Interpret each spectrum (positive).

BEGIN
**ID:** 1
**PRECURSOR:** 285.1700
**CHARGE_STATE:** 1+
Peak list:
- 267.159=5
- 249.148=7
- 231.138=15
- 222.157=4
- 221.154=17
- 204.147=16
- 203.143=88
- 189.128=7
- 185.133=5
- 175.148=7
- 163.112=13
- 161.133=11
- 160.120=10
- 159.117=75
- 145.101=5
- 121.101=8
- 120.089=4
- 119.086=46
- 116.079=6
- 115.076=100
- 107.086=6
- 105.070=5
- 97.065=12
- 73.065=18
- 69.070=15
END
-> Ion formula C15H25O5+; adduct and structure open. (p = 0.99). Observed at 2.8 min.
Peaks: 69.070 = C5H9+ | 73.065 = C4H9O+ | 97.065 = C6H9O+ | 105.070 = C8H9+ | 107.086 = C8H11+ | 115.076 = C6H11O2+ | 119.086 = C9H11+ | 121.101 = C9H13+ | 145.101 = C11H13+ | 159.117 = C12H15+ | 161.133 = C12H17+ | 163.112 = C11H15O+ | 175.148 = C13H19+ | 185.133 = C14H17+ | 189.128 = C13H17O+ (loss of C2H8O4) | 203.143 = C14H19O+ (loss of CH6O4) | 221.154 = C14H21O2+ (loss of CH2O2 + H2O) | 231.138 = C15H19O2+ (loss of 3 H2O) | 249.148 = C15H21O3+ (loss of 2 H2O) | 267.159 = C15H23O4+ (loss of H2O)

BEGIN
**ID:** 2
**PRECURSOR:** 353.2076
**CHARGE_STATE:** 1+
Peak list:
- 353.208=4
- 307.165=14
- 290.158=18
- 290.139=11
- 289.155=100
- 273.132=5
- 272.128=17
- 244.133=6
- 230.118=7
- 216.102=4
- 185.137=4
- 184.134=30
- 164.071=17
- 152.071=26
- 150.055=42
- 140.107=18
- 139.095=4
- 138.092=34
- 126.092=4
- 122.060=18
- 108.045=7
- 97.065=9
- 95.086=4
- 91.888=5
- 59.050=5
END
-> Tentative composition C18H29N2O5+. (p = 0.56). Observed at 3.2 min.
Peaks: 59.050 = C3H7O+ | 95.086 = C7H11+ | 97.065 = C6H9O+ | 108.045 = C6H6NO+ | 122.060 = C7H8NO+ | 126.092 = C7H12NO+ | 138.092 = C8H12NO+ | 140.107 = C8H14NO+ | 150.055 = C8H8NO2+ | 152.071 = C8H10NO2+ | 164.071 = C9H10NO2+ | 184.134 = C10H18NO2+ | 244.133 = C15H18NO2+ | 272.128 = C16H18NO3+ (loss of C2H11NO2) | 289.155 = C16H21N2O3+ (loss of C2H8O2) | 290.139 = C16H20NO4+ (loss of C2H9NO) | 307.165 = C16H23N2O4+ (loss of C2H6O) | 353.208 = C18H29N2O5+ (precursor)

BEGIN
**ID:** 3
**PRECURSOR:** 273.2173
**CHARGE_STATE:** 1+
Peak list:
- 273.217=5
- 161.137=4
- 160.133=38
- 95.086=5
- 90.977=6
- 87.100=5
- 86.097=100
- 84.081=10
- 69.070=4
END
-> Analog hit: H-Leu-Ile-OH | CCC(C)C(NC(=O)C(N)CC(C)C)C(=O)O | [M+H]+ | delta +28.0313 | +C2H4. Likely C14H28N2O3, observed as [M+H]+. The scaffold is a hypothesis. Observed at 3.1 min.
Peaks: 69.070 = C5H9+ | 84.081 = C5H10N+ | 86.097 = C5H12N+ | 160.133 = C8H18NO2+ | 273.217 = C14H29N2O3+ (precursor)

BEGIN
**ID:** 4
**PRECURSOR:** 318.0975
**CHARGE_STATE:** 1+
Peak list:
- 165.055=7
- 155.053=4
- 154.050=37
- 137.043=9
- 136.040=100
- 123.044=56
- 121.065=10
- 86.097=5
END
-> Ion C16H16NO6+, likely [M+H]+ of C16H15NO6; structure open. Likely class: Benzene and substituted derivatives. (p = 0.99). Observed at 2.9 min.
Peaks: 121.065 = C8H9O+ | 123.044 = C7H7O2+ | 136.040 = C7H6NO2+ | 154.050 = C7H8NO3+ | 165.055 = C9H9O3+

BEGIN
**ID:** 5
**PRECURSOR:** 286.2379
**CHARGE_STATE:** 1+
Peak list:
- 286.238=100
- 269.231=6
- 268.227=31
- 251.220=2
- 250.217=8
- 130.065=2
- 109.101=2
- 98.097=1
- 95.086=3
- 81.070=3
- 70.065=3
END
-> Ion C16H32NO3+, likely [M+H]+ of C16H31NO3; structure open. (p = 0.84). Observed at 3.0 min.
Chance of each structure for C16H31NO3 [M+H]+: CC1NC(CCCCCCCCCC(=O)O)CCC1O (in silico) (0.13) | not listed (0.87)
Peaks: 70.065 = C4H8N+ | 81.070 = C6H9+ | 95.086 = C7H11+ | 98.097 = C6H12N+ | 109.101 = C8H13+ | 250.217 = C16H28NO+ (loss of 2 H2O) | 268.227 = C16H30NO2+ (loss of H2O) | 286.238 = C16H32NO3+ (precursor)

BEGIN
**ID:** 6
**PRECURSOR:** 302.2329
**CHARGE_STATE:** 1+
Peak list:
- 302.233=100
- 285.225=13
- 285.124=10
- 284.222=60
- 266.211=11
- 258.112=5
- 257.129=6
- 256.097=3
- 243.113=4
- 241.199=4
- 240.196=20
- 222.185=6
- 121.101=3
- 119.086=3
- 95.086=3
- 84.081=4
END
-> Ion C16H32NO4+, likely [M+H]+ of C16H31NO4; structure open. (p = 0.76). Observed at 2.9 min.
Peaks: 84.081 = C5H10N+ | 95.086 = C7H11+ | 119.086 = C9H11+ | 121.101 = C9H13+ | 222.185 = C14H24NO+ (loss of C2H8O3) | 240.196 = C14H26NO2+ (loss of C2H6O2) | 266.211 = C16H28NO2+ (loss of 2 H2O) | 284.222 = C16H30NO3+ (loss of H2O) | 302.233 = C16H32NO4+ (precursor)

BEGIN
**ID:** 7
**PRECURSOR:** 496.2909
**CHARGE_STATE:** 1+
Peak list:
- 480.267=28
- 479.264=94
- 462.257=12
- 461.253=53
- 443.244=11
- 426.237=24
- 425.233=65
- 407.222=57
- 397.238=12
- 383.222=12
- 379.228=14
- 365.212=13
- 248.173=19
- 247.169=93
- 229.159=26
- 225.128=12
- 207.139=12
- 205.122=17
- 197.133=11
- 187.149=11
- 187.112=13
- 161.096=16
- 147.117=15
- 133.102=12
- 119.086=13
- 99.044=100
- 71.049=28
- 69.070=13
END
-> Ion C26H42NO8+, likely [M+NH4]+ of C26H38O8; structure open. (p = 0.97). Observed at 3.5 min.
Peaks: 69.070 = C5H9+ | 71.049 = C4H7O+ | 99.044 = C5H7O2+ | 119.086 = C9H11+ | 133.102 = C10H13+ | 147.117 = C11H15+ | 161.096 = C11H13O+ | 187.112 = C13H15O+ | 187.149 = C14H19+ | 197.133 = C15H17+ | 205.122 = C13H17O2+ | 207.139 = C13H19O2+ | 225.128 = C16H17O+ | 229.159 = C16H21O+ | 247.169 = C16H23O2+ | 365.212 = C24H29O3+ | 379.228 = C25H31O3+ | 383.222 = C24H31O4+ | 397.238 = C25H33O4+ (loss of CH9NO4) | 407.222 = C26H31O4+ (loss of H11NO4) | 425.233 = C26H33O5+ (loss of H9NO3) | 443.244 = C26H35O6+ (loss of 2 H2O + NH3) | 461.253 = C26H37O7+ (loss of H2O + NH3) | 479.264 = C26H39O8+ (loss of NH3)

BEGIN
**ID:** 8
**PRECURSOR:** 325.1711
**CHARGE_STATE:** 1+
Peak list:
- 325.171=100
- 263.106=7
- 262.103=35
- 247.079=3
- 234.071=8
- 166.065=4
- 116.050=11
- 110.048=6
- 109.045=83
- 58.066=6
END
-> [M+H]+ of Citalopram (C20H21FN2O); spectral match. CN(C)CCCC1(c2ccc(F)cc2)OCc2cc(C#N)ccc21 A positional isomer or stereoisomer could give the same spectrum. Belongs to Benzenoids / Benzene and substituted derivatives. Observed at 3.5 min.
Peaks: 58.066 = C3H8N+ dimethyliminium | 109.045 = C7H6F+ fluorobenzyl | 116.050 = C8H6N+ | 166.065 = C12H8N+ | 262.103 = C18H13FN+ (loss of C2H9NO) | 325.171 = C20H22FN2O+ (precursor)

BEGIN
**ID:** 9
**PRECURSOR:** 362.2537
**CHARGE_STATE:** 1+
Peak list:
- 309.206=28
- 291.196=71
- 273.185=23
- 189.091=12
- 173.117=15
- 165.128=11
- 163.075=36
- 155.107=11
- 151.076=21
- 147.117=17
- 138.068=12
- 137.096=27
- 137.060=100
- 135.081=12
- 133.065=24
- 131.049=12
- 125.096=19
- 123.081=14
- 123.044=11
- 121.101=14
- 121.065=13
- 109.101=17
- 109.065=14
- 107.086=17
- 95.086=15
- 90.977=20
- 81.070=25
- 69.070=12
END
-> Ion C18H36NO6+, likely [M+NH4]+ of C18H32O6; structure open. (p = 0.96). Observed at 3.1 min.
Peaks: 69.070 = C5H9+ | 81.070 = C6H9+ | 95.086 = C7H11+ | 107.086 = C8H11+ | 109.065 = C7H9O+ | 109.101 = C8H13+ | 121.065 = C8H9O+ | 121.101 = C9H13+ | 123.044 = C7H7O2+ | 123.081 = C8H11O+ | 125.096 = C8H13O+ | 131.049 = C9H7O+ | 133.065 = C9H9O+ | 135.081 = C9H11O+ | 137.060 = C8H9O2+ | 137.096 = C9H13O+ | 138.068 = C8H10O2+• | 147.117 = C11H15+ | 151.076 = C9H11O2+ | 155.107 = C9H15O2+ | 163.075 = C10H11O2+ | 165.128 = C11H17O+ | 173.117 = C9H17O3+ | 189.091 = C12H13O2+ | 273.185 = C18H25O2+ (loss of H11NO4) | 291.196 = C18H27O3+ (loss of H9NO3) | 309.206 = C18H29O4+ (loss of 2 H2O + NH3)

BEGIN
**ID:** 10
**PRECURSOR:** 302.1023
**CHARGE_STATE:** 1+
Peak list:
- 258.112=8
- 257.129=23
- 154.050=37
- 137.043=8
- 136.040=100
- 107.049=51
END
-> Ion formula C16H16NO5+; adduct and structure open. Likely class: Benzene and substituted derivatives. (p = 0.99). Observed at 3.1 min.
Peaks: 107.049 = C7H7O+ | 136.040 = C7H6NO2+ | 154.050 = C7H8NO3+ | 258.112 = C15H16NO3+ (loss of CO2)

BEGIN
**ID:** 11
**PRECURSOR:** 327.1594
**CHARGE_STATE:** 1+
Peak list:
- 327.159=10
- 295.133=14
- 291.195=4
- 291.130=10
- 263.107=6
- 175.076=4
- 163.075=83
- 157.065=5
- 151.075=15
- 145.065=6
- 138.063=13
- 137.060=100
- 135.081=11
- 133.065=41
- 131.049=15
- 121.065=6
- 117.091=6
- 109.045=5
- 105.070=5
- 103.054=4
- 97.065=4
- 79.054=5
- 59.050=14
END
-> Ion formula C20H23O4+; adduct and structure open. (p = 1.00). Observed at 3.1 min.
Peaks: 59.050 = C3H7O+ | 79.054 = C6H7+ | 97.065 = C6H9O+ | 103.054 = C8H7+ | 105.070 = C8H9+ | 117.091 = C6H13O2+ | 121.065 = C8H9O+ | 131.049 = C9H7O+ | 133.065 = C9H9O+ | 135.081 = C9H11O+ | 137.060 = C8H9O2+ | 145.065 = C10H9O+ | 151.075 = C9H11O2+ | 157.065 = C11H9O+ | 163.075 = C10H11O2+ | 175.076 = C11H11O2+ | 263.107 = C18H15O2+ (loss of C2H8O2) | 295.133 = C19H19O3+ (loss of CH4O) | 327.159 = C20H23O4+ (precursor)

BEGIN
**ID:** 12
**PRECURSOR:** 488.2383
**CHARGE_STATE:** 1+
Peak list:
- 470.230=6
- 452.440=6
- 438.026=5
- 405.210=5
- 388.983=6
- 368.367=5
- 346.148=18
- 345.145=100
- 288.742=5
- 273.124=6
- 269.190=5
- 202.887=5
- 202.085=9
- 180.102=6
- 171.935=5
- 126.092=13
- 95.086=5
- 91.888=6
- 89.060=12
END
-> Ion formula C25H34N3O7+; adduct and structure open. Likely class: Tetrapyrroles and derivatives. (p = 0.95). Observed at 3.4 min.
Peaks: 95.086 = C7H11+ | 126.092 = C7H12NO+ | 180.102 = C10H14NO2+ | 269.190 = C19H25O+ | 273.124 = C15H17N2O3+ | 345.145 = C18H21N2O5+ | 470.230 = C25H32N3O6+ (loss of H2O)
